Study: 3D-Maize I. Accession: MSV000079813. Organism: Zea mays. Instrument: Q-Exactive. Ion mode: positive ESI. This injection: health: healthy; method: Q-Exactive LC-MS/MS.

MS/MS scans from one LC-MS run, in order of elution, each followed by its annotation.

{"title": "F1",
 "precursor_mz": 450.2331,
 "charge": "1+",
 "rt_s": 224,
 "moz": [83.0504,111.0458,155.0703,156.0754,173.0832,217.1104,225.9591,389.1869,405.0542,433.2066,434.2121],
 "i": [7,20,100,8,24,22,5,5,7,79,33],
 "label": ["","","C8H11O3+","","C11H11NO+•","C13H15NO2+•","","","","C20H33O10+",""]}
Interpretation: The ion is C20H36NO10+. Likely class: Carboxylic acids and derivatives.

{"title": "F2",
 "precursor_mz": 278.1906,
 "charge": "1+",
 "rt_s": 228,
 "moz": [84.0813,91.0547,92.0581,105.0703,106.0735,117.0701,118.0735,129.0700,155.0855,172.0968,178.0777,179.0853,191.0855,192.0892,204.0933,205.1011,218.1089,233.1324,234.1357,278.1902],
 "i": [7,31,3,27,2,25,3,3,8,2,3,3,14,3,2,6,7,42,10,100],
 "label": ["C5H10N+","C7H7+","","C8H9+","","C9H9+","","C10H9+","C12H11+","","","C14H11+","C15H11+","","","C16H13+","C17H14+•","C18H17+","","C20H24N+ precursor"]}
Interpretation: The ion is C20H24N+. Likely class: Dibenzocycloheptenes.

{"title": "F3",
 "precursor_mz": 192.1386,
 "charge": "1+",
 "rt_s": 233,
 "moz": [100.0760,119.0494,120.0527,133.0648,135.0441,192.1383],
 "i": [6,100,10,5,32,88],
 "label": ["C5H10NO+","C8H7O+","","C9H9O+","","C12H18NO+ precursor"]}
Interpretation: The ion is C12H18NO+. Likely class: Benzene and substituted derivatives.

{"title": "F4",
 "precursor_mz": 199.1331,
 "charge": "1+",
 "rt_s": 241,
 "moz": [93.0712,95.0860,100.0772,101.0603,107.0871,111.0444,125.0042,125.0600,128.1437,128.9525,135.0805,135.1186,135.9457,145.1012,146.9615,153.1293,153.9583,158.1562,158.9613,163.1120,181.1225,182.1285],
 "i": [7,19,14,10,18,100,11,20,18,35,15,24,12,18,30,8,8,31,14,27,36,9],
 "label": ["","C7H11+","","C5H9O2+","","C6H7O2+","","C7H9O2+","","","C9H11O+","","","C11H13+","","","","","","C11H15O+","C11H17O2+",""]}
Interpretation: Ion C11H19O3+, likely [M+H]+ of C11H18O3; structure open.

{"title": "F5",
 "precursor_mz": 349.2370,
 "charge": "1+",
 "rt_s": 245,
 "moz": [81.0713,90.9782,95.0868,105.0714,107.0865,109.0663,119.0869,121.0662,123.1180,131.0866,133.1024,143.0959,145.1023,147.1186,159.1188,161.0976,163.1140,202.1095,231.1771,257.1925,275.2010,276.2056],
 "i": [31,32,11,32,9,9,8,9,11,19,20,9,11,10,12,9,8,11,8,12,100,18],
 "label": ["","","C7H11+","","C8H11+","","","","C9H15+","C10H11+","C10H13+","","C11H13+","","","","","","","","C18H27O2+",""]}
Interpretation: The ion is C21H33O4+.
Candidates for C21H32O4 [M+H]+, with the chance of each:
- 0.14 5beta-dihydrocorticosterone, CC12CC(O)C3C(CCC4CC(=O)CCC43C)C1CCC2C(=O)CO
- 0.05 CCC(=O)OC1CCC2C3CCC45CC(O)CCC4(O5)C3CCC12C
- 0.05 C=C(C(=O)OC)C1CCC(C)=CCCC(C)(O)C=CCC2(C)OC2C1
- 0.76 other

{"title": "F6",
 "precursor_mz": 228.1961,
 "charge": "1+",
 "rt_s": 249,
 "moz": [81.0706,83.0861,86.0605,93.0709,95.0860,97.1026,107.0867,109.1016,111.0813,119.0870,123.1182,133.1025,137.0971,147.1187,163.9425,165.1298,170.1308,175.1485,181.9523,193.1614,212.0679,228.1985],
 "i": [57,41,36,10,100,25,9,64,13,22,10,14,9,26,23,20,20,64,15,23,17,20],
 "label": ["C6H9+","C6H11+","C4H8NO+","C7H9+","C7H11+","","C8H11+","C8H13+","C7H11O+","","","C10H13+","","","","","","C13H19+","","","","C13H26NO2+ precursor"]}
Interpretation: The ion is C13H26NO2+. Likely class: Fatty Acyls.

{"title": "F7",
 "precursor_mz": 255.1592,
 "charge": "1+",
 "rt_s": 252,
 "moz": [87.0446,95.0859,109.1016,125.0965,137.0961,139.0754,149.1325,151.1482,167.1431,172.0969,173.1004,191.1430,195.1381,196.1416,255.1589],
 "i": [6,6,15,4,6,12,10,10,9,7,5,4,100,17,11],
 "label": ["C4H7O2+","C7H11+","C8H13+","C8H13O+","C9H13O+","C8H11O2+","C11H17+","C11H19+","C11H19O+","","","C13H19O+","C12H19O2+","","C14H23O4+ precursor"]}
Interpretation: The ion is C14H23O4+.

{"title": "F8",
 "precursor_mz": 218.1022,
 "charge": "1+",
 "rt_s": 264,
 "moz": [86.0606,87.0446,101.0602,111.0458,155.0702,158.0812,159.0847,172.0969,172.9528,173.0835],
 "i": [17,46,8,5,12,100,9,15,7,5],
 "label": ["C4H8NO+","C4H7O2+","C5H9O2+","","C8H11O3+","C7H12NO3+","","C8H14NO3+","",""]}
Interpretation: Ion C9H16NO5+, likely [M+H]+ of C9H15NO5; structure open. Likely class: Carboxylic acids and derivatives.
Candidates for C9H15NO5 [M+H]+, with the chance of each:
- 0.11 2-[2-acetyloxyethyl(formyl)amino]ethyl acetate, CC(=O)OCCN(C=O)CCOC(C)=O
- 0.89 other

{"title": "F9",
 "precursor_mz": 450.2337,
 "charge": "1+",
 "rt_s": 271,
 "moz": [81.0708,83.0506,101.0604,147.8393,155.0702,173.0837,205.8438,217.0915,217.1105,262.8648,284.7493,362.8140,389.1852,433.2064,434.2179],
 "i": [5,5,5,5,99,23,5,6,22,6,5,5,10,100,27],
 "label": ["C6H9+","","C5H9O2+","","C8H11O3+","C11H11NO+•","","","C13H15NO2+•","","","","","C20H33O10+","C20H34O10+•"]}
Interpretation: The ion is C20H36NO10+. Likely class: Carboxylic acids and derivatives.

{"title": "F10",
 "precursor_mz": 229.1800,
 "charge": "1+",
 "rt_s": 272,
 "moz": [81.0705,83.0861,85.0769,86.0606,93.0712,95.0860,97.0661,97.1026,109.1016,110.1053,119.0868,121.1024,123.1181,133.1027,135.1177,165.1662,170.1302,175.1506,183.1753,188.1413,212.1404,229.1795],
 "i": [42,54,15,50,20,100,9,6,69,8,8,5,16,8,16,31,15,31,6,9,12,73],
 "label": ["C6H9+","C6H11+","","","","C7H11+","","","C8H13+","","C9H11+","C9H13+","C9H15+","","C10H15+","","","","C12H23O+","","","C13H25O3+ precursor"]}
Interpretation: Ion C13H25O3+, likely [M+H]+ of C13H24O3; structure open.
Candidates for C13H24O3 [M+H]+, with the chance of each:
- 0.19 12-keto tridecanoic acid, CC(=O)CCCCCCCCCCC(=O)O
- 0.81 other

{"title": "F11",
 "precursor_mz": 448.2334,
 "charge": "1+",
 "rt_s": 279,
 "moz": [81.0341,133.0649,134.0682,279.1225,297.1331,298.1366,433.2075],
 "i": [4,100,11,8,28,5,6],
 "label": ["C5H5O+","C9H9O+","","C15H19O5+","C15H21O6+","",""]}
Interpretation: Ion C24H34NO7+, likely [M+NH4]+ of C24H30O7; structure open. Likely class: Benzene and substituted derivatives.

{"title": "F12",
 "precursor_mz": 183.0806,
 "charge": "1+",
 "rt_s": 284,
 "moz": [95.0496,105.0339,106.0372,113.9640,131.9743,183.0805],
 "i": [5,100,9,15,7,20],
 "label": ["C6H7O+","C7H5O+ benzoyl","","","","C13H11O+ precursor"]}
Interpretation: Best structure, with high confidence: Benzophenone, O=C(c1ccccc1)c1ccccc1 (C13H10O, [M+H]+). Likely class: Benzene and substituted derivatives.
Candidates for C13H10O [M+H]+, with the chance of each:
- 0.95 Benzophenone, O=C(c1ccccc1)c1ccccc1
- 0.05 other

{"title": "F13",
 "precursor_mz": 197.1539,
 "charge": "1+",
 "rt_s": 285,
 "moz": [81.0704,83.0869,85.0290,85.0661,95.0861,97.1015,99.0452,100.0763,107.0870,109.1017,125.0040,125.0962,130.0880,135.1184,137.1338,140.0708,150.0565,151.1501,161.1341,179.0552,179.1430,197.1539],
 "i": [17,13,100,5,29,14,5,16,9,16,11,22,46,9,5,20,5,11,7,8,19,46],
 "label": ["C6H9+","","C4H5O2+","","C7H11+","C7H13+","C5H7O2+","","","C8H13+","","C8H13O+","","","C10H17+","","","","","","C12H19O+","C12H21O2+ precursor"]}
Interpretation: The ion is C12H21O2+.

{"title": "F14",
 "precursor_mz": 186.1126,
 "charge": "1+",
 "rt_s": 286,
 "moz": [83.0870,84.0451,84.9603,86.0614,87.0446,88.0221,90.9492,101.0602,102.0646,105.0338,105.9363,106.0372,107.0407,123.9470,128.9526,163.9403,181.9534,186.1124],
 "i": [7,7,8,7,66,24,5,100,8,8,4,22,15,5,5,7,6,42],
 "label": ["","C4H6NO+","","","C4H7O2+","","","C5H9O2+","","C7H5O+","","","","","","","","C9H16NO3+ precursor"]}
Interpretation: The ion is C9H16NO3+.

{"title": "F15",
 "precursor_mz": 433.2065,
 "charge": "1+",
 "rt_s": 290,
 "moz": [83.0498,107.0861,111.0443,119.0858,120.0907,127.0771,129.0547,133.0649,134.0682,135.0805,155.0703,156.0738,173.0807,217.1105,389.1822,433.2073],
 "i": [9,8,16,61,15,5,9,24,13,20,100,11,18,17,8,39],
 "label": ["C5H7O+","C8H11+","C6H7O2+","C9H11+","","","C6H9O3+","C9H9O+","","C9H11O+","C8H11O3+","","C8H13O4+","","C18H29O9+","C20H33O10+ precursor"]}
Interpretation: Ion C20H33O10+, likely [M+H]+ of C20H32O10; structure open. Likely class: Carboxylic acids and derivatives.
Candidates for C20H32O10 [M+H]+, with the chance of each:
- 0.43 1,4,7,14,17,20-hexaoxacyclohexacosane-8,13,21,26-tetrone, O=C1CCCCC(=O)OCCOCCOC(=O)CCCCC(=O)OCCOCCO1
- 0.57 other

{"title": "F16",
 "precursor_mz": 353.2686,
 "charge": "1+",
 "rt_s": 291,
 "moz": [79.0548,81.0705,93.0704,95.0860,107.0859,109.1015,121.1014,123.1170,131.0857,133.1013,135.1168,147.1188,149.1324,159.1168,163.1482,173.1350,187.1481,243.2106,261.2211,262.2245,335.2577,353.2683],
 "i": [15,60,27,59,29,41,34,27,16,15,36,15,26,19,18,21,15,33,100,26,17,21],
 "label": ["C6H7+","C6H9+","C7H9+","C7H11+","C8H11+","C8H13+","C9H13+","C9H15+","C10H11+","C10H13+","C10H15+","","C11H17+","C12H15+","C12H19+","","C14H19+","C18H27+","C18H29O+","","C21H35O3+","C21H37O4+ precursor"]}
Interpretation: The ion is C21H37O4+. Likely class: Fatty Acyls.

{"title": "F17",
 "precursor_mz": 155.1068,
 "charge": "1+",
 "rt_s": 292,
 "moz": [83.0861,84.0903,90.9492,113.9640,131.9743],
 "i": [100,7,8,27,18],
 "label": ["C6H11+","","","",""]}
Interpretation: The ion is C9H15O2+.
Candidates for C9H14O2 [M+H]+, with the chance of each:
- 0.21 [(E)-hex-3-enyl] prop-2-enoate, C=CC(=O)OCCC=CCC
- 0.79 other

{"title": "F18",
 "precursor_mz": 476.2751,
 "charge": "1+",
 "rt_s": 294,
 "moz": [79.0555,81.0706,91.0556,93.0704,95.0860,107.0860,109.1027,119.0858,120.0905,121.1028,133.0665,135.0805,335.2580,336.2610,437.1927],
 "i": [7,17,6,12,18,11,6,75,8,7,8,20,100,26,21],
 "label": ["","C6H9+","","C7H9+","C7H11+","C8H11+","","C9H11+","","","","C9H11O+","C21H35O3+","",""]}
Interpretation: LPE 18:3, C23H42NO7P, [M+H]+; lysophosphatidylethanolamine by its class-specific fragments.

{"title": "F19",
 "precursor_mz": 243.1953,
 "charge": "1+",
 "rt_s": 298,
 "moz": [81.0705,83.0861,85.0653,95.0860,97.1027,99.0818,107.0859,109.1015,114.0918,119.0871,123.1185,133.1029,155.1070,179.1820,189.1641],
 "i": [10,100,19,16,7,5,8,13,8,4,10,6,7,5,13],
 "label": ["C6H9+","C6H11+","C5H9O+","C7H11+","","","C8H11+","C8H13+","","","","","C9H15O2+","","C14H21+"]}
Interpretation: Ion C14H27O3+, likely [M+H]+ of C14H26O3; structure open.

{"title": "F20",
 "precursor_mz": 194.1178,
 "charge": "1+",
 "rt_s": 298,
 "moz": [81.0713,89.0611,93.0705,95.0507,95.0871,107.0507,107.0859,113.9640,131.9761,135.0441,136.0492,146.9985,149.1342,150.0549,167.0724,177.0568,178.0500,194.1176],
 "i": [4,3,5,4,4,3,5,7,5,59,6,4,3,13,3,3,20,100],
 "label": ["","","C7H9+","","","","C8H11+","","","C8H7O2+","","","","C8H8NO2+","","","","C11H16NO2+ precursor"]}
Interpretation: The ion is C11H16NO2+.

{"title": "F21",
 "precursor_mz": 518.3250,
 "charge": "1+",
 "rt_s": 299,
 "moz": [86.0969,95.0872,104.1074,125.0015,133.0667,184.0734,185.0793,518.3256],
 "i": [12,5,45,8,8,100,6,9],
 "label": ["C5H12N+","","C5H14NO+","","","C5H15NO4P+","","C26H49NO7P+ precursor"]}
Interpretation: Lipid: LPC 18:3 (C26H48NO7P, [M+H]+).

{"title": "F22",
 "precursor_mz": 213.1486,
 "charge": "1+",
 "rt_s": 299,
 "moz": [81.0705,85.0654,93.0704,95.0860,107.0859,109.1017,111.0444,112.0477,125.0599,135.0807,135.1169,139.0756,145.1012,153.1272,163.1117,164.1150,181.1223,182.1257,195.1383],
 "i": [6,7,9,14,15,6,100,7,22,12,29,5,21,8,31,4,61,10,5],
 "label": ["C6H9+","C5H9O+","C7H9+","C7H11+","C8H11+","C8H13+","C6H7O2+","","C7H9O2+","C9H11O+","C10H15+","C8H11O2+","C11H13+","C10H17O+","C11H15O+","","C11H17O2+","","C12H19O2+"]}
Interpretation: The ion is C12H21O3+.

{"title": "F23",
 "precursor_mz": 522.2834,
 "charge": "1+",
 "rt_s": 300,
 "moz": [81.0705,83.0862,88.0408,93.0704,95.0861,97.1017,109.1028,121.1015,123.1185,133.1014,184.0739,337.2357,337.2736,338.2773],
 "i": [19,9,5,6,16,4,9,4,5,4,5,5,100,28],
 "label": ["C6H9+","C6H11+","","C7H9+","C7H11+","C7H13+","","C9H13+","","C10H13+","C5H15NO4P+","","C21H37O3+",""]}
Interpretation: The ion is C24H45NO9P+. Likely class: Glycerophospholipids.

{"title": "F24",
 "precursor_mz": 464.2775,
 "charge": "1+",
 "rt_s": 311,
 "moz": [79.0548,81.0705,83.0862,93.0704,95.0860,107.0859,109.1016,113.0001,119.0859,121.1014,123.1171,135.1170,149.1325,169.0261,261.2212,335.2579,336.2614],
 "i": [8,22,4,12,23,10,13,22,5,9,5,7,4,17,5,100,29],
 "label": ["C6H7+","C6H9+","C6H11+","C7H9+","C7H11+","C8H11+","C8H13+","CH6O4P+","C9H11+","C9H13+","C9H15+","C10H15+","C11H17+","C4H10O5P+","C18H29O+","C21H35O3+",""]}
Interpretation: Ion C22H43NO7P+, likely [M+NH4]+ of C22H39O7P; structure open. Likely class: Glycerophospholipids.
Candidates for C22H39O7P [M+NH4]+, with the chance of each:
- 0.16 CCC=CCC=CCC=CCCCCCCCC(=O)OCC(O)COP(=O)(O)OC (in silico)
- 0.03 CCC=CCC=CCC=CCCCCCCCC(=O)OC(CO)COP(=O)(O)OC (in silico)
- 0.81 other

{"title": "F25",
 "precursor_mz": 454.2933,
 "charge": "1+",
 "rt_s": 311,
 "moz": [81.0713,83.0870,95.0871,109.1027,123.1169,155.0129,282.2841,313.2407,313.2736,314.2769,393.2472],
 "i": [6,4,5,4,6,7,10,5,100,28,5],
 "label": ["","","","","C9H15+","","","","C19H37O3+","",""]}
Interpretation: LPE 16:0, C21H44NO7P, [M+H]+; lysophosphatidylethanolamine by its class-specific fragments.
